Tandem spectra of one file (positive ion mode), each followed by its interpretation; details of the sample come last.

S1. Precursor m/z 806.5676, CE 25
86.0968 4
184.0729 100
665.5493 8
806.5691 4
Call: Composition C46H81NO8P+; not identified further. RT 618 s.
Peak assignments: m/z 86.0968 C5H12N+ | m/z 184.0729 C5H15NO4P+ | m/z 806.5691 C46H81NO8P+ precursor

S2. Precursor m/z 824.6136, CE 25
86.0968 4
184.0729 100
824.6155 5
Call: Ion C47H87NO8P+, likely [M+H]+ of C47H86NO8P; structure open. Likely class: Glycerophospholipids. RT 618 s.
Peak assignments: m/z 86.0968 C5H12N+ | m/z 184.0729 C5H15NO4P+ | m/z 824.6155 C47H87NO8P+ precursor

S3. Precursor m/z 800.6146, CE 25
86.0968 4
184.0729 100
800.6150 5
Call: Ion C45H87NO8P+, likely [M+H]+ of C45H86NO8P; structure open. Likely class: Glycerophospholipids. RT 618 s.
Peak assignments: m/z 184.0729 C5H15NO4P+ | m/z 800.6150 C45H87NO8P+ precursor

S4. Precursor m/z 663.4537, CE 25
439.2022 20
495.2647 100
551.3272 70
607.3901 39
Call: Tris(2,4-di-tert-butylphenyl)phosphate, C42H63O4P, [M+H]+, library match (level 2). SMILES c1(C(C)(C)C)ccc(OP(=O)(Oc2ccc(C(C)(C)C)cc2C(C)(C)C)Oc2ccc(C(C)(C)C)cc2C(C)(C)C)c(C(C)(C)C)c1. RT 618 s.
Peak assignments: m/z 439.2022 C26H32O4P+ | m/z 495.2647 C30H40O4P+ loss of C12H24 | m/z 551.3272 C34H48O4P+ loss of C8H16 | m/z 607.3901 C38H56O4P+ loss of C4H8

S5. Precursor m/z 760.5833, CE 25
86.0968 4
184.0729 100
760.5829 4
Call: Ion C42H83NO8P+, likely [M+H]+ of C42H82NO8P; structure open. Likely class: Glycerophospholipids. RT 618 s.
Peak assignments: m/z 184.0729 C5H15NO4P+ | m/z 760.5829 C42H83NO8P+ precursor

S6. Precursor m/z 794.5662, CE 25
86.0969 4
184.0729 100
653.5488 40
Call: Composition C45H81NO8P+; not identified further. Likely class: Glycerophospholipids. RT 619 s.
Peak assignments: m/z 86.0969 C5H12N+ | m/z 184.0729 C5H15NO4P+

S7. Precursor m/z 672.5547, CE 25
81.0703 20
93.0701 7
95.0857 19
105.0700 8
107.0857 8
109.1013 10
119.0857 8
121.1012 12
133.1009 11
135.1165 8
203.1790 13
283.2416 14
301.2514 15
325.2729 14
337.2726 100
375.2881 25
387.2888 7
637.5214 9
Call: diacylglycerol; DG 18:2_21:4; C42H70O5; [M+NH4]+. RT 619 s.
Peak assignments: m/z 81.0703 C6H9+ | m/z 93.0701 C7H9+ | m/z 95.0857 C7H11+ | m/z 105.0700 C8H9+ | m/z 107.0857 C8H11+ | m/z 109.1013 C8H13+ | m/z 119.0857 C9H11+ | m/z 121.1012 C9H13+ | m/z 133.1009 C10H13+ | m/z 135.1165 C10H15+ | m/z 203.1790 C15H23+ | m/z 283.2416 C21H31+ | m/z 325.2729 C20H37O3+ | m/z 387.2888 C25H39O3+ | m/z 637.5214 C42H69O4+ loss of H2O + NH3

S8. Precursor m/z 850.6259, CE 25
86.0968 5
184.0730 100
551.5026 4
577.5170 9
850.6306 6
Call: Composition C49H89NO8P+; not identified further. RT 620 s.
Peak assignments: m/z 86.0968 C5H12N+ | m/z 184.0730 C5H15NO4P+ | m/z 850.6306 C49H89NO8P+ precursor

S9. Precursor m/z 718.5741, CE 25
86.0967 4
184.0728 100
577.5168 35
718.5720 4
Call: Level 3: PC O-32:1 | C40H80NO7P | [M+H]+. RT 620 s.
Peak assignments: m/z 184.0728 C5H15NO4P+ | m/z 718.5720 C40H81NO7P+ precursor

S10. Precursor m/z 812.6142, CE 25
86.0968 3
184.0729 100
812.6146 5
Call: [M+H]+ of PC 38:3, C46H86NO8P. RT 620 s.
Peak assignments: m/z 184.0729 C5H15NO4P+ | m/z 812.6146 C46H87NO8P+ precursor

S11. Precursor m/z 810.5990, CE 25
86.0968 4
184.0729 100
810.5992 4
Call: Ion C46H85NO8P+, likely [M+H]+ of C46H84NO8P; structure open. RT 621 s.
Peak assignments: m/z 86.0968 C5H12N+ | m/z 184.0729 C5H15NO4P+ | m/z 810.5992 C46H85NO8P+ precursor

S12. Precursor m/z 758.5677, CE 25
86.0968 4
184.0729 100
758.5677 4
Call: [M+H]+ of PC 34:2, C42H80NO8P. RT 621 s.
Peak assignments: m/z 86.0968 C5H12N+ | m/z 184.0729 C5H15NO4P+ | m/z 758.5677 C42H81NO8P+ precursor

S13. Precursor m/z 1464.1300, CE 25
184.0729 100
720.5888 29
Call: Unknown. RT 622 s.

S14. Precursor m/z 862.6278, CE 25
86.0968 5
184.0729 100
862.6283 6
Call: Ion C50H89NO8P+, likely [M+H]+ of C50H88NO8P; structure open. Likely class: Glycerophospholipids. RT 622 s.
Peak assignments: m/z 86.0968 C5H12N+ | m/z 184.0729 C5H15NO4P+ | m/z 862.6283 C50H89NO8P+ precursor

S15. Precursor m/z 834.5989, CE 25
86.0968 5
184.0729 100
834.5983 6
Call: [M+H]+ of PC 40:6, C48H84NO8P. RT 622 s.
Peak assignments: m/z 86.0968 C5H12N+ | m/z 184.0729 C5H15NO4P+ | m/z 834.5983 C48H85NO8P+ precursor

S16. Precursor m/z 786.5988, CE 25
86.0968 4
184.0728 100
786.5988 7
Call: Composition C44H85NO8P+; not identified further. Likely class: Glycerophospholipids. RT 624 s.
Peak assignments: m/z 184.0728 C5H15NO4P+ | m/z 786.5988 C44H85NO8P+ precursor

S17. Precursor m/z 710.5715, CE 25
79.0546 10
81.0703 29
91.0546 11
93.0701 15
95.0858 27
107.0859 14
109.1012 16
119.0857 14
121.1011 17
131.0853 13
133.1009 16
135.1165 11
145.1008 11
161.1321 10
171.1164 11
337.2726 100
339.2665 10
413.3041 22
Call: Lipid: DG 18:2_24:6 (C45H72O5, [M+NH4]+). RT 624 s.
Peak assignments: m/z 79.0546 C6H7+ | m/z 81.0703 C6H9+ | m/z 91.0546 C7H7+ | m/z 93.0701 C7H9+ | m/z 95.0858 C7H11+ | m/z 107.0859 C8H11+ | m/z 109.1012 C8H13+ | m/z 119.0857 C9H11+ | m/z 121.1011 C9H13+ | m/z 131.0853 C10H11+ | m/z 133.1009 C10H13+ | m/z 135.1165 C10H15+ | m/z 145.1008 C11H13+ | m/z 161.1321 C12H17+ | m/z 171.1164 C13H15+ | m/z 413.3041 C27H41O3+

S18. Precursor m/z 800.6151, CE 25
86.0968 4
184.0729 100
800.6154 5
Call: Ion C45H87NO8P+, likely [M+H]+ of C45H86NO8P; structure open. Likely class: Glycerophospholipids. RT 625 s.
Peak assignments: m/z 184.0729 C5H15NO4P+ | m/z 800.6154 C45H87NO8P+ precursor

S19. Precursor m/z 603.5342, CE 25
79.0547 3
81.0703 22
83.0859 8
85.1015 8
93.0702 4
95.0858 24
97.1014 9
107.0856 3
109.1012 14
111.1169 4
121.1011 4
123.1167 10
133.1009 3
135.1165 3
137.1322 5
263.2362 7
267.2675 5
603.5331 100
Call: Composition C39H71O4+; not identified further. Likely class: Glycerolipids. RT 625 s.
Peak assignments: m/z 79.0547 C6H7+ | m/z 81.0703 C6H9+ | m/z 83.0859 C6H11+ | m/z 85.1015 C6H13+ | m/z 93.0702 C7H9+ | m/z 95.0858 C7H11+ | m/z 97.1014 C7H13+ | m/z 107.0856 C8H11+ | m/z 109.1012 C8H13+ | m/z 111.1169 C8H15+ | m/z 121.1011 C9H13+ | m/z 123.1167 C9H15+ | m/z 133.1009 C10H13+ | m/z 135.1165 C10H15+ | m/z 137.1322 C10H17+ | m/z 263.2362 C18H31O+ | m/z 267.2675 C18H35O+ | m/z 603.5331 C39H71O4+ precursor

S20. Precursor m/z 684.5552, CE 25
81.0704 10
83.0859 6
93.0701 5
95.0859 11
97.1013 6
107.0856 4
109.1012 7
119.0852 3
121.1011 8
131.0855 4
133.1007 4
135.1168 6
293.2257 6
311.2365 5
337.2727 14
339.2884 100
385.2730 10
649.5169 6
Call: Head-group and chain ions give diacylglycerol: DG 18:1_22:6, C43H70O5, [M+NH4]+. RT 625 s.
Peak assignments: m/z 81.0704 C6H9+ | m/z 83.0859 C6H11+ | m/z 93.0701 C7H9+ | m/z 95.0859 C7H11+ | m/z 97.1013 C7H13+ | m/z 107.0856 C8H11+ | m/z 109.1012 C8H13+ | m/z 121.1011 C9H13+ | m/z 131.0855 C10H11+ | m/z 135.1168 C10H15+ | m/z 293.2257 C22H29+ | m/z 311.2365 C22H31O+ | m/z 337.2727 C21H37O3+ | m/z 339.2884 C21H39O3+ | m/z 385.2730 C25H37O3+

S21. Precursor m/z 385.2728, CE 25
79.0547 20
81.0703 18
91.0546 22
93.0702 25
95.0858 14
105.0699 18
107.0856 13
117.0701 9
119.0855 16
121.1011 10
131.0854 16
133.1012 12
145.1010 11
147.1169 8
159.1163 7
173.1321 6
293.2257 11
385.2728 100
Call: Composition C25H37O3+; not identified further. May be an in-source fragment. RT 626 s.
Peak assignments: m/z 79.0547 C6H7+ | m/z 81.0703 C6H9+ | m/z 91.0546 C7H7+ | m/z 93.0702 C7H9+ | m/z 95.0858 C7H11+ | m/z 105.0699 C8H9+ | m/z 107.0856 C8H11+ | m/z 117.0701 C9H9+ | m/z 119.0855 C9H11+ | m/z 121.1011 C9H13+ | m/z 131.0854 C10H11+ | m/z 133.1012 C10H13+ | m/z 145.1010 C11H13+ | m/z 147.1169 C11H15+ | m/z 159.1163 C12H15+ | m/z 173.1321 C13H17+ | m/z 293.2257 C22H29+ loss of C3H8O3 | m/z 385.2728 C25H37O3+ precursor

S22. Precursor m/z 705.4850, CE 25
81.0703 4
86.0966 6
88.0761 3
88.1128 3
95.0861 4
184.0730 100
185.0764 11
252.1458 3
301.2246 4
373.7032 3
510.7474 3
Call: Not annotated. RT 626 s.

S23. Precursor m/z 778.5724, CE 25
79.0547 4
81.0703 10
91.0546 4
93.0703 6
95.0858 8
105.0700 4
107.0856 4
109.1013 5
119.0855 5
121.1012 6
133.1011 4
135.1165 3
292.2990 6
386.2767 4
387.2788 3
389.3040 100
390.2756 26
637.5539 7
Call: Composition C45H81NO7P+; not identified further. Likely class: Glycerophospholipids. RT 626 s.
Peak assignments: m/z 81.0703 C6H9+ | m/z 93.0703 C7H9+ | m/z 95.0858 C7H11+ | m/z 107.0856 C8H11+ | m/z 109.1013 C8H13+ | m/z 119.0855 C9H11+ | m/z 121.1012 C9H13+ | m/z 133.1011 C10H13+ | m/z 389.3040 C25H41O3+ | m/z 390.2756 C24H38O4+•

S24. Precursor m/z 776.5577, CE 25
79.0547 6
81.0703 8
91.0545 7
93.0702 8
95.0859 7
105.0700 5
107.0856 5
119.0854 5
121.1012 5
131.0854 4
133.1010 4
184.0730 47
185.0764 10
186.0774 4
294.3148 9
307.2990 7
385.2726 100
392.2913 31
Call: Composition C45H79NO7P+; not identified further. Likely class: Glycerophospholipids. RT 626 s.
Peak assignments: m/z 79.0547 C6H7+ | m/z 81.0703 C6H9+ | m/z 91.0545 C7H7+ | m/z 93.0702 C7H9+ | m/z 95.0859 C7H11+ | m/z 105.0700 C8H9+ | m/z 107.0856 C8H11+ | m/z 119.0854 C9H11+ | m/z 121.1012 C9H13+ | m/z 131.0854 C10H11+ | m/z 133.1010 C10H13+ | m/z 184.0730 C5H15NO4P+ | m/z 294.3148 C20H40N+ | m/z 307.2990 C21H39O+ | m/z 392.2913 C24H40O4+•

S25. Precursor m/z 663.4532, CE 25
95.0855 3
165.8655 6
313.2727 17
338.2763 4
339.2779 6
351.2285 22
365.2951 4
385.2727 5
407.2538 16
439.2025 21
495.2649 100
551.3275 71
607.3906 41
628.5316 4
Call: C42H63O4P, [M+H]+: Tris(2,4-di-tert-butylphenyl)phosphate or an isomer (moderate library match). CC(C)(C)c1ccc(OP(=O)(Oc2ccc(C(C)(C)C)cc2C(C)(C)C)Oc2ccc(C(C)(C)C)cc2C(C)(C)C)c(C(C)(C)C)c1. Belongs to Organic phosphoric acids and derivatives. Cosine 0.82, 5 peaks. RT 627 s.
Peak assignments: m/z 439.2025 C26H32O4P+ | m/z 495.2649 C30H40O4P+ loss of C12H24 | m/z 551.3275 C34H48O4P+ loss of C8H16 | m/z 607.3906 C38H56O4P+ loss of C4H8

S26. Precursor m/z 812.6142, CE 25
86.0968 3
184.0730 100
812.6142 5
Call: [M+H]+ of PC 38:3, C46H86NO8P. RT 627 s.
Peak assignments: m/z 184.0730 C5H15NO4P+ | m/z 812.6142 C46H87NO8P+ precursor

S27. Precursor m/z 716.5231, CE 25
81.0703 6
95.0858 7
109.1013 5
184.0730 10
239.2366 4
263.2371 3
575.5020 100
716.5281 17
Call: Composition C39H75NO8P+; not identified further. Likely class: Glycerophospholipids. RT 628 s.
Peak assignments: m/z 81.0703 C6H9+ | m/z 95.0858 C7H11+ | m/z 109.1013 C8H13+ | m/z 184.0730 C5H15NO4P+ | m/z 575.5020 C37H67O4+ loss of C2H8NO4P | m/z 716.5281 C39H75NO8P+ precursor

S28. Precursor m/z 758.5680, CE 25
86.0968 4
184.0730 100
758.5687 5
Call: [M+H]+ of PC 34:2, C42H80NO8P. RT 628 s.
Peak assignments: m/z 184.0730 C5H15NO4P+ | m/z 758.5687 C42H81NO8P+ precursor

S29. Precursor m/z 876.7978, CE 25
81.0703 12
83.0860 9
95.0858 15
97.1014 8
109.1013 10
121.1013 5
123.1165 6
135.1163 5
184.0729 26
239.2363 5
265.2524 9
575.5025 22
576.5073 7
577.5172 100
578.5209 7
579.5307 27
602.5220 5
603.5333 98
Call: Lipid: TG 52:2 (C55H102O6, [M+NH4]+). RT 629 s.
Peak assignments: m/z 81.0703 C6H9+ | m/z 83.0860 C6H11+ | m/z 95.0858 C7H11+ | m/z 97.1014 C7H13+ | m/z 109.1013 C8H13+ | m/z 121.1013 C9H13+ | m/z 123.1165 C9H15+ | m/z 135.1163 C10H15+ | m/z 239.2363 C16H31O+ | m/z 265.2524 C18H33O+ | m/z 575.5025 C37H67O4+ | m/z 603.5333 C39H71O4+

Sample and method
Species: Mus musculus
Acquired on: Thermo Q Exactive Plus Orbitrap
Study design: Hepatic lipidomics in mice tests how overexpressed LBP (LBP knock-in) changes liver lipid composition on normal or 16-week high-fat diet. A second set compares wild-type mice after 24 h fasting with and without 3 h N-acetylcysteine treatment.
Genotype: wild type
Treatment: 24 h fasting, no NAC
Method: positive mode, reversed phase C18
Material: liver
Sample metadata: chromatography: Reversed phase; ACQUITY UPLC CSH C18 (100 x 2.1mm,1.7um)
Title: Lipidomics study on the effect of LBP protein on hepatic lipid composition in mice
